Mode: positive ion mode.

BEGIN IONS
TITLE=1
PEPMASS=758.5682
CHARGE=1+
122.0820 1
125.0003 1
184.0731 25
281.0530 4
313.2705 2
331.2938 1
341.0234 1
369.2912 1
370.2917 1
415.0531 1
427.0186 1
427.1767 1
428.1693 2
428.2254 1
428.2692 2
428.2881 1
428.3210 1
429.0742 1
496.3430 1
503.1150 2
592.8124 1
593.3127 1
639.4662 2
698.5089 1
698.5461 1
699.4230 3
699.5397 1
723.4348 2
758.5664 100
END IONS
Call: Lipid: PC 34:2 (C42H80NO8P, [M+H]+). Only the total of carbons and double bonds is known. Retention 2.8 min.
Peak formulas, by exact mass: 122.0820: C4H12NO3+ | 125.0003: C2H6O4P+ | 184.0731: C5H15NO4P+ | 496.3430: C24H51NO7P+ | 698.5461: C40H77NO6P+ (loss of C2H4O2) | 758.5664: C42H81NO8P+ (precursor)

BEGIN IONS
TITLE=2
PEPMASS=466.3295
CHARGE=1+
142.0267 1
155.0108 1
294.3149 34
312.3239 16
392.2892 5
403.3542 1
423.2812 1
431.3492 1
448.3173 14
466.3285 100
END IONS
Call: Likely formula C23H48NO6P ([M+H]+, ion C23H49NO6P+). Class: Glycerophospholipids. (p = 0.98). Retention 2.9 min.
Peak formulas, by exact mass: 155.0108: C3H8O5P+ | 294.3149: C20H40N+ | 448.3173: C23H47NO5P+ (loss of H2O) | 466.3285: C23H49NO6P+ (precursor)

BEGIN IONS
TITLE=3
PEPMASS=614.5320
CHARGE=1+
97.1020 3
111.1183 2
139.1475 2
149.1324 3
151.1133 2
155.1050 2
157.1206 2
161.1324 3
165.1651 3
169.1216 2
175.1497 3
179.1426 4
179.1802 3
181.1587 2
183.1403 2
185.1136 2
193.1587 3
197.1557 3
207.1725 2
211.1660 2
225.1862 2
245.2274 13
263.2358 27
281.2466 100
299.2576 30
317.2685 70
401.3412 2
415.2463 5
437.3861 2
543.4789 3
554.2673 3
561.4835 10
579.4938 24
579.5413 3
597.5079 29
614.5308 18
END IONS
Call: Likely formula C36H68O6 ([M+NH4]+, ion C36H72NO6+). (p = 0.90). Retention 2.9 min.
Peak formulas, by exact mass: 245.2274: C18H29+ | 281.2466: C18H33O2+ | 299.2576: C18H35O3+ | 317.2685: C18H37O4+ | 597.5079: C36H69O6+ (loss of NH3) | 614.5308: C36H72NO6+ (precursor)

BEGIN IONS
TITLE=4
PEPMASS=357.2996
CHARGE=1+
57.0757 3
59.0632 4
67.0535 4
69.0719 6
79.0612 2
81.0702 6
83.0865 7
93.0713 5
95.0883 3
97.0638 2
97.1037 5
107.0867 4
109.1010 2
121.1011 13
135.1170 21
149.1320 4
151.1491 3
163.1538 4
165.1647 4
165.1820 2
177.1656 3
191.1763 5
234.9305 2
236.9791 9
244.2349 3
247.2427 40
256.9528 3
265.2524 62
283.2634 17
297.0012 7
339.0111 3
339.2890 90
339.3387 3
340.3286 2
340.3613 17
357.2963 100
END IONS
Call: Level 3: C21H40O4 | [M+H]+ | MG 18:1 or isomer. Compound class: monoacylglycerol. Retention 3.0 min.
Peak formulas, by exact mass: 81.0702: C6H9+ | 83.0865: C6H11+ | 107.0867: C8H11+ | 109.1010: C8H13+ | 121.1011: C9H13+ | 135.1170: C10H15+ | 149.1320: C11H17+ | 151.1491: C11H19+ | 165.1647: C12H21+ | 247.2427: C18H31+ | 265.2524: C18H33O+ (loss of C3H8O3) | 283.2634: C18H35O2+ (loss of C3H6O2) | 339.2890: C21H39O3+ (loss of H2O)

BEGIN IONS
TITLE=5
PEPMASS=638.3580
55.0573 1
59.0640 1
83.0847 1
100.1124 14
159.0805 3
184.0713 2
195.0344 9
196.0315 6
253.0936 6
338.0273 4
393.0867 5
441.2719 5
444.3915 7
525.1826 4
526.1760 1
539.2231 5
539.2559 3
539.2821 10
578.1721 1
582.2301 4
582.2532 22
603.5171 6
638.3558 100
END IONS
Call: No confident match or formula. Retention 3.0 min.

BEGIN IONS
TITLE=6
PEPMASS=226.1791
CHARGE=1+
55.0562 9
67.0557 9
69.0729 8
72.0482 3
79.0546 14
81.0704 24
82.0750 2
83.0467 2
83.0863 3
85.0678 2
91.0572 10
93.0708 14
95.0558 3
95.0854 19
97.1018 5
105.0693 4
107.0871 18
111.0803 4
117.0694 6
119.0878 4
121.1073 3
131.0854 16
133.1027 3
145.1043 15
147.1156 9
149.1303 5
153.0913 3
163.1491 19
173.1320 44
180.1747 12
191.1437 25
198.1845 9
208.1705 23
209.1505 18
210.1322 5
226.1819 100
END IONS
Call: Ion formula C13H24NO2+; adduct and structure open. (p = 1.00). Retention 3.1 min.
Peak formulas, by exact mass: 79.0546: C6H7+ | 81.0704: C6H9+ | 83.0863: C6H11+ | 93.0708: C7H9+ | 95.0854: C7H11+ | 97.1018: C7H13+ | 105.0693: C8H9+ | 111.0803: C7H11O+ | 117.0694: C9H9+ | 131.0854: C10H11+ (loss of C3H13NO2) | 133.1027: C10H13+ (loss of C3H11NO2) | 153.0913: C9H13O2+ (loss of C4H11N) | 163.1491: C12H19+ (loss of CH5NO2) | 173.1320: C13H17+ (loss of 2 H2O + NH3) | 180.1747: C12H22N+ (loss of CH2O2) | 191.1437: C13H19O+ (loss of H2O + NH3) | 208.1705: C13H22NO+ (loss of H2O) | 226.1819: C13H24NO2+ (precursor)

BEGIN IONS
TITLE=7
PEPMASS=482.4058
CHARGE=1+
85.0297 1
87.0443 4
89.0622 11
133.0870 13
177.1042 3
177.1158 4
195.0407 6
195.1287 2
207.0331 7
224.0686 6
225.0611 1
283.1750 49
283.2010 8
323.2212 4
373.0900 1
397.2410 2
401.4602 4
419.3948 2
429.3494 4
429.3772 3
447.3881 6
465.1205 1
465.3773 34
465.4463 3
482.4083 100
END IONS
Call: Likely formula C25H52O7 ([M+NH4]+, ion C25H56NO7+). Class: Organooxygen compounds. (p = 0.92). Retention 3.5 min.
Peak formulas, by exact mass: 87.0443: C4H7O2+ | 283.1750: C12H27O7+ | 465.3773: C25H53O7+ (loss of NH3) | 482.4083: C25H56NO7+ (precursor)
Ranked candidates for C25H52O7 [M+NH4]+: CCCCCCCCCCCCCOCCOCCOCCOCCOCCOCCO 0.20 | CCCCCCCCCCCC(C)OCCOCCOCCOCCOCCOCCO (in silico) 0.05 | other 0.75

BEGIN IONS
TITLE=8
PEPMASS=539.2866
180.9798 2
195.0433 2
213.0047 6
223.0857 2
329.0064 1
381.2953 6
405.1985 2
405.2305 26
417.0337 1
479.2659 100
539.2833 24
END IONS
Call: No annotation. Retention 3.6 min.

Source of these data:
Species: Homo sapiens
Material: fasted plasma
Method: positive mode QTOF
Clinical group: bipolar disorder (type I)
Dataset: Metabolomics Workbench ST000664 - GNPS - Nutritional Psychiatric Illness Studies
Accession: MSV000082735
